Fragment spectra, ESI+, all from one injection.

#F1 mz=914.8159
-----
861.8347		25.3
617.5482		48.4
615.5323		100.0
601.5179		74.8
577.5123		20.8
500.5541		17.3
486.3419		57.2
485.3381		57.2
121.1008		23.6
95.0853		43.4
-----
triacylglycerol; TG 55:4; C58H104O6; [M+NH4]+. Retention 765 s. Collision energy 35.
Peak assignments: 617.5482: C40H73O4+; 615.5323: C40H71O4+; 601.5179: C39H69O4+; 121.1008: C9H13+; 95.0853: C7H11+

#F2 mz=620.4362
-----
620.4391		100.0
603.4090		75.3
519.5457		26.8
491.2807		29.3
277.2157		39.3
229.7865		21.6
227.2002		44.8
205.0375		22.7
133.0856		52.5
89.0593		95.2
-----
Likely formula C32H58O10 ([M+NH4]+, ion C32H62NO10+). Retention 765 s. Collision energy 35.
Structure candidates for C32H58O10 [M+NH4]+, most likely first: Igepal CA, CC(C)(C)CC(C)(C)c1ccc(OCCOCCOCCOCCOCCOCCOCCOCCOCCO)cc1 29%; CCCCCCCCc1ccc(OCCOCCOCCOCCOCCOCCOCCOCCOCCO)cc1 17%; CCCCCCCCc1ccccc1OCCOCCOCCOCCOCCOCCOCCOCCOCCO 3%; not listed 51%
Peak assignments: 620.4391: C32H62NO10+ precursor; 603.4090: C32H59O10+ (loss of NH3); 277.2157: C18H29O2+; 227.2002: C14H27O2+; 89.0593: C4H9O2+

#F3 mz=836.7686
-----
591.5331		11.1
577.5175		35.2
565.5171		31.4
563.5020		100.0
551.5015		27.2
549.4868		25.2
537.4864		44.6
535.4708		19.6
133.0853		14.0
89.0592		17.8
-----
triacylglycerol; TG 49:1; C52H98O6; [M+NH4]+. Retention 765 s. Collision energy 35.
Peak assignments: 591.5331: C38H71O4+; 577.5175: C37H69O4+; 565.5171: C36H69O4+; 563.5020: C36H67O4+; 551.5015: C35H67O4+; 549.4868: C35H65O4+; 537.4864: C34H65O4+; 535.4708: C34H63O4+

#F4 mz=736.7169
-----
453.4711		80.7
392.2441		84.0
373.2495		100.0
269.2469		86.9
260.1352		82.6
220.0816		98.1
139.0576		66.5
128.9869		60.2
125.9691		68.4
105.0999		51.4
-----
Unassigned. Retention 766 s. Collision energy 35.

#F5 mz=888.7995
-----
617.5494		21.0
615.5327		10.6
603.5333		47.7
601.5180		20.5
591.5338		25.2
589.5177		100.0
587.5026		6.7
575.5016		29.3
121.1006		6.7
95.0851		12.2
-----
[M+NH4]+ of TG 53:3, C56H102O6 (rule-based lipid annotation). Retention 766 s. Collision energy 35.
Peak assignments: 617.5494: C40H73O4+; 615.5327: C40H71O4+; 603.5333: C39H71O4+; 601.5180: C39H69O4+; 591.5338: C38H71O4+; 589.5177: C38H69O4+; 587.5026: C38H67O4+; 575.5016: C37H67O4+; 121.1006: C9H13+; 95.0851: C7H11+

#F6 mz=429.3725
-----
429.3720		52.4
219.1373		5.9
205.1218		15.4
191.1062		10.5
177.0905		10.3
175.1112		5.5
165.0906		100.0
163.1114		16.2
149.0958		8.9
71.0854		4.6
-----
Ion formula C29H49O2+; adduct and structure open. Retention 767 s. Collision energy 35.
Peak assignments: 429.3720: C29H49O2+ precursor; 219.1373: C14H19O2+; 205.1218: C13H17O2+; 191.1062: C12H15O2+; 177.0905: C11H13O2+; 175.1112: C12H15O+; 165.0906: C10H13O2+; 163.1114: C11H15O+; 149.0958: C10H13O+; 71.0854: C5H11+

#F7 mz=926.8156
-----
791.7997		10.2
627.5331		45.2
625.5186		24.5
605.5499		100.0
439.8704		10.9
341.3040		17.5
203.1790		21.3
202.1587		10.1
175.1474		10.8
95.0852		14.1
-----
Likely formula C59H104O6 ([M+NH4]+, ion C59H108NO6+). Retention 769 s. Collision energy 35.
Peak assignments: 791.7997: C56H103O+; 627.5331: C41H71O4+; 625.5186: C41H69O4+; 605.5499: C39H73O4+; 341.3040: C21H41O3+; 203.1790: C15H23+; 202.1587: C14H20N+; 175.1474: C13H19+; 95.0852: C7H11+

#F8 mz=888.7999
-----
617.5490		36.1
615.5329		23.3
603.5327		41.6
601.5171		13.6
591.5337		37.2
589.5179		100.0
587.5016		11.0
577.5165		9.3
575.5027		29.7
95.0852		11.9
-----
Level 3: TG 53:3 | C56H102O6 | [M+NH4]+. Retention 770 s. Collision energy 35.
Peak assignments: 617.5490: C40H73O4+; 615.5329: C40H71O4+; 603.5327: C39H71O4+; 601.5171: C39H69O4+; 591.5337: C38H71O4+; 589.5179: C38H69O4+; 587.5016: C38H67O4+; 577.5165: C37H69O4+; 575.5027: C37H67O4+; 95.0852: C7H11+

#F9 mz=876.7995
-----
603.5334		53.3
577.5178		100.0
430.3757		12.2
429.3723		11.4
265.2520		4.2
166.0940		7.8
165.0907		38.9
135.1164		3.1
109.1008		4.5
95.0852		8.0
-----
triacylglycerol; TG 52:2; C55H102O6; [M+NH4]+. Retention 770 s. Collision energy 35.
Peak assignments: 603.5334: C39H71O4+; 577.5178: C37H69O4+; 429.3723: C29H49O2+; 265.2520: C18H33O+; 165.0907: C10H13O2+; 109.1008: C8H13+; 95.0852: C7H11+

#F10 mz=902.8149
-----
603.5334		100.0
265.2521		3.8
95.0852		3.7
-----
Lipid: TG 54:3 (C57H104O6, [M+NH4]+). Retention 770 s. Collision energy 35.
Peak assignments: 603.5334: C39H71O4+

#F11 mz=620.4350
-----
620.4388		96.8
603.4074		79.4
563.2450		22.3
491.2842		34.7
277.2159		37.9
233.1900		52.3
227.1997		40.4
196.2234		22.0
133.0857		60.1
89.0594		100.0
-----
Likely formula C32H58O10 ([M+NH4]+, ion C32H62NO10+). Retention 771 s. Collision energy 35.
Structure candidates for C32H58O10 [M+NH4]+, most likely first: Igepal CA, CC(C)(C)CC(C)(C)c1ccc(OCCOCCOCCOCCOCCOCCOCCOCCOCCO)cc1 29%; CCCCCCCCc1ccc(OCCOCCOCCOCCOCCOCCOCCOCCOCCO)cc1 17%; CCCCCCCCc1ccccc1OCCOCCOCCOCCOCCOCCOCCOCCOCCO 3%; not listed 51%
Peak assignments: 620.4388: C32H62NO10+ precursor; 603.4074: C32H59O10+ (loss of NH3); 491.2842: C24H43O10+; 277.2159: C18H29O2+; 233.1900: C16H25O+; 227.1997: C14H27O2+; 89.0594: C4H9O2+

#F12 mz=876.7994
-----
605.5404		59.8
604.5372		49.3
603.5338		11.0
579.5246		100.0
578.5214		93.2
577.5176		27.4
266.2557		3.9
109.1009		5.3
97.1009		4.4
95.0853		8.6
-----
Lipid: TG 52:2 (C55H102O6, [M+NH4]+). Retention 772 s. Collision energy 35.
Peak assignments: 603.5338: C39H71O4+; 577.5176: C37H69O4+; 109.1009: C8H13+; 97.1009: C7H13+; 95.0853: C7H11+

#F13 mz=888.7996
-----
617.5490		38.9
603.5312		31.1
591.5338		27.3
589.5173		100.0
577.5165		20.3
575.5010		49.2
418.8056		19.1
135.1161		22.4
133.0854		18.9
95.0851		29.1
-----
Likely formula C56H102O6 ([M+NH4]+, ion C56H106NO6+). Retention 773 s. Collision energy 35.
Peak assignments: 617.5490: C40H73O4+; 603.5312: C39H71O4+; 591.5338: C38H71O4+; 589.5173: C38H69O4+; 577.5165: C37H69O4+; 575.5010: C37H67O4+; 135.1161: C10H15+; 95.0851: C7H11+

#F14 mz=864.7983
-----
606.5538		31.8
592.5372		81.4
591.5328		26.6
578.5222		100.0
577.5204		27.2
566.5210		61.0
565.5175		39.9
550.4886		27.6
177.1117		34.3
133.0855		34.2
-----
Level 3: TG 51:1 | C54H102O6 | [M+NH4]+. Retention 774 s. Collision energy 35.
Peak assignments: 591.5328: C38H71O4+; 565.5175: C36H69O4+

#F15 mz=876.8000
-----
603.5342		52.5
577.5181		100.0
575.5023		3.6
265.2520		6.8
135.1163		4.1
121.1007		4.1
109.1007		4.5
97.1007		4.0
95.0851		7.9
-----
triacylglycerol; TG 52:2; C55H102O6; [M+NH4]+. Retention 775 s. Collision energy 35.
Peak assignments: 603.5342: C39H71O4+; 577.5181: C37H69O4+; 265.2520: C18H33O+; 135.1163: C10H15+; 121.1007: C9H13+; 109.1007: C8H13+; 95.0851: C7H11+

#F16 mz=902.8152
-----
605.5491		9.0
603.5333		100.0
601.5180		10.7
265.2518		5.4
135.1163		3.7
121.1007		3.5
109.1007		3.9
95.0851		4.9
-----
Lipid: TG 54:3 (C57H104O6, [M+NH4]+). Only the total of carbons and double bonds is known. Retention 777 s. Collision energy 35.
Peak assignments: 605.5491: C39H73O4+; 603.5333: C39H71O4+; 601.5180: C39H69O4+; 265.2518: C18H33O+; 95.0851: C7H11+

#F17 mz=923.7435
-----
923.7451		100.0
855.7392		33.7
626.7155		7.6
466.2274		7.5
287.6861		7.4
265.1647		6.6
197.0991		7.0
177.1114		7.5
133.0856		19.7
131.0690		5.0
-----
Tentative composition C57H104KO6+. Retention 777 s. Collision energy 35.
Peak assignments: 923.7451: C57H104KO6+ precursor; 855.7392: C55H99O6+ (loss of C2H5K); 265.1647: C12H25O6+; 131.0690: C6H11O3+

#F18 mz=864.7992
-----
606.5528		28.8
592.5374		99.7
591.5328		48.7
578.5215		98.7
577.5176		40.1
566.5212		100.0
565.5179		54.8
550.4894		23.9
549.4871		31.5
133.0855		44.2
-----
Level 3: TG 51:1 | C54H102O6 | [M+NH4]+. Retention 777 s. Collision energy 35.
Peak assignments: 591.5328: C38H71O4+; 577.5176: C37H69O4+; 565.5179: C36H69O4+; 549.4871: C35H65O4+

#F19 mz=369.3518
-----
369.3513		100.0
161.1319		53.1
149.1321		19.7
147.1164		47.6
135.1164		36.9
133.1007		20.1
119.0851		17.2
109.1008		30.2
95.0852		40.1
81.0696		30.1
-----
Ion formula C27H45+; adduct and structure open. Likely class: Steroids and steroid derivatives. May be an in-source fragment. Retention 777 s. Collision energy 35.
Peak assignments: 369.3513: C27H45+ precursor; 161.1319: C12H17+; 149.1321: C11H17+; 147.1164: C11H15+; 135.1164: C10H15+; 119.0851: C9H11+; 109.1008: C8H13+; 95.0852: C7H11+; 81.0696: C6H9+

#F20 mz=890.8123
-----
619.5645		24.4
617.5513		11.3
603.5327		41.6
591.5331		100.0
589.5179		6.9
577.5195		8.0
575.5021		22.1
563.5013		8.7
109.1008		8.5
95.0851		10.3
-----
triacylglycerol; TG 53:2; C56H104O6; [M+NH4]+. Retention 777 s. Collision energy 35.
Peak assignments: 619.5645: C40H75O4+; 603.5327: C39H71O4+; 591.5331: C38H71O4+; 589.5179: C38H69O4+; 577.5195: C37H69O4+; 575.5021: C37H67O4+; 563.5013: C36H67O4+; 109.1008: C8H13+; 95.0851: C7H11+

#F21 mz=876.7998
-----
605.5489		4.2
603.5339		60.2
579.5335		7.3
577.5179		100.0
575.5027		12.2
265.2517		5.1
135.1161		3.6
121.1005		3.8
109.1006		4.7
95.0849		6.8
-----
Level 3: TG 52:2 | C55H102O6 | [M+NH4]+. Retention 778 s. Collision energy 35.
Peak assignments: 605.5489: C39H73O4+; 603.5339: C39H71O4+; 579.5335: C37H71O4+; 577.5179: C37H69O4+; 575.5027: C37H67O4+; 265.2517: C18H33O+; 109.1006: C8H13+; 95.0849: C7H11+

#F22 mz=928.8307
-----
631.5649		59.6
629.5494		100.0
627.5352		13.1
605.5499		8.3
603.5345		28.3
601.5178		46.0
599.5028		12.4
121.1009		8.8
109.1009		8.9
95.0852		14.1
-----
Level 3: TG 56:4 | C59H106O6 | [M+NH4]+. Retention 779 s. Collision energy 35.
Peak assignments: 631.5649: C41H75O4+; 629.5494: C41H73O4+; 627.5352: C41H71O4+; 605.5499: C39H73O4+; 603.5345: C39H71O4+; 601.5178: C39H69O4+; 599.5028: C39H67O4+; 121.1009: C9H13+; 109.1009: C8H13+; 95.0852: C7H11+

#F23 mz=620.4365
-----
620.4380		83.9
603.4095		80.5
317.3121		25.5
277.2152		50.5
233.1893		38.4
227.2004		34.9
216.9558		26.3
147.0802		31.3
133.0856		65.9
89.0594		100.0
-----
Ion formula C32H62NO10+; adduct and structure open. Retention 779 s. Collision energy 35.
Peak assignments: 620.4380: C32H62NO10+ precursor; 603.4095: C32H59O10+ (loss of NH3); 277.2152: C18H29O2+; 233.1893: C16H25O+; 227.2004: C14H27O2+; 147.0802: C10H11O+; 89.0594: C4H9O2+

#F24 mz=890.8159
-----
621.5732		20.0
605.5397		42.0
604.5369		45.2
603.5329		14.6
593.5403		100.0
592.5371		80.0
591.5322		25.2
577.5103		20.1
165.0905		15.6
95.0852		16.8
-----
Level 3: TG 53:2 | C56H104O6 | [M+NH4]+. Retention 779 s. Collision energy 35.
Peak assignments: 603.5329: C39H71O4+; 591.5322: C38H71O4+; 165.0905: C10H13O2+; 95.0852: C7H11+

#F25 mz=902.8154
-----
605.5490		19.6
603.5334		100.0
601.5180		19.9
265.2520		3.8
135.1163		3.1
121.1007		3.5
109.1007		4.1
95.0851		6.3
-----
[M+NH4]+ of TG 54:3, C57H104O6 (rule-based lipid annotation). Retention 780 s. Collision energy 35.
Peak assignments: 605.5490: C39H73O4+; 603.5334: C39H71O4+; 601.5180: C39H69O4+; 109.1007: C8H13+; 95.0851: C7H11+

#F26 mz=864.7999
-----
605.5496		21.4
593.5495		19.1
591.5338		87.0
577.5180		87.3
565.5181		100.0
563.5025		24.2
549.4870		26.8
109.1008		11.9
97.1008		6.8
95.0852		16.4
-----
[M+NH4]+ of TG 51:1, C54H102O6 (rule-based lipid annotation). Retention 780 s. Collision energy 35.
Peak assignments: 605.5496: C39H73O4+; 593.5495: C38H73O4+; 591.5338: C38H71O4+; 577.5180: C37H69O4+; 565.5181: C36H69O4+; 563.5025: C36H67O4+; 549.4870: C35H65O4+; 109.1008: C8H13+; 97.1008: C7H13+; 95.0852: C7H11+

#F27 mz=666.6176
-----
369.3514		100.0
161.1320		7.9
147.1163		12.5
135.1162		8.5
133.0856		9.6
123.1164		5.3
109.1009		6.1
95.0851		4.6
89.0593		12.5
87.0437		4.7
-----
[M+NH4]+ of CE 18:2, C45H76O2 (rule-based lipid annotation). Retention 781 s. Collision energy 35.
Peak assignments: 369.3514: C27H45+; 161.1320: C12H17+; 147.1163: C11H15+; 135.1162: C10H15+; 123.1164: C9H15+; 109.1009: C8H13+; 95.0851: C7H11+; 87.0437: C4H7O2+

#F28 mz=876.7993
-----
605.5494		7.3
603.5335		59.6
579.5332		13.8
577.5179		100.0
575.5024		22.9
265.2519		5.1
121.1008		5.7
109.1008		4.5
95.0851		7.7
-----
Level 3: TG 52:2 | C55H102O6 | [M+NH4]+. Retention 781 s. Collision energy 35.
Peak assignments: 605.5494: C39H73O4+; 603.5335: C39H71O4+; 579.5332: C37H71O4+; 577.5179: C37H69O4+; 575.5024: C37H67O4+; 265.2519: C18H33O+; 121.1008: C9H13+; 109.1008: C8H13+; 95.0851: C7H11+

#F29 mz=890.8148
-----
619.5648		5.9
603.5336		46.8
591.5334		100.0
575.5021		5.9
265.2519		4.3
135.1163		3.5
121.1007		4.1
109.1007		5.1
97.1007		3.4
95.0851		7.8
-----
[M+NH4]+ of TG 53:2, C56H104O6 (rule-based lipid annotation). Only the total of carbons and double bonds is known. Retention 782 s. Collision energy 35.
Peak assignments: 619.5648: C40H75O4+; 603.5336: C39H71O4+; 591.5334: C38H71O4+; 575.5021: C37H67O4+; 265.2519: C18H33O+; 121.1007: C9H13+; 109.1007: C8H13+; 95.0851: C7H11+

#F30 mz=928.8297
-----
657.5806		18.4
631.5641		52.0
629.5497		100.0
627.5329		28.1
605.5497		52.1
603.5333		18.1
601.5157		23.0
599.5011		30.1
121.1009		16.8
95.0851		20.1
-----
Likely formula C59H106O6 ([M+NH4]+, ion C59H110NO6+). Retention 782 s. Collision energy 35.
Peak assignments: 657.5806: C43H77O4+; 631.5641: C41H75O4+; 629.5497: C41H73O4+; 627.5329: C41H71O4+; 605.5497: C39H73O4+; 603.5333: C39H71O4+; 601.5157: C39H69O4+; 599.5011: C39H67O4+; 121.1009: C9H13+; 95.0851: C7H11+

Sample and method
Sample origin: Homo sapiens
Acquired on: Obitrap ID-X Tribrid
Sample metadata: time: 219 days post-mortem; method: reversed-phase C18, positive ESI, lipidomics; clinical group: deceased body donor; material: tibial bone; decomposition stage: Skeletonised
Study: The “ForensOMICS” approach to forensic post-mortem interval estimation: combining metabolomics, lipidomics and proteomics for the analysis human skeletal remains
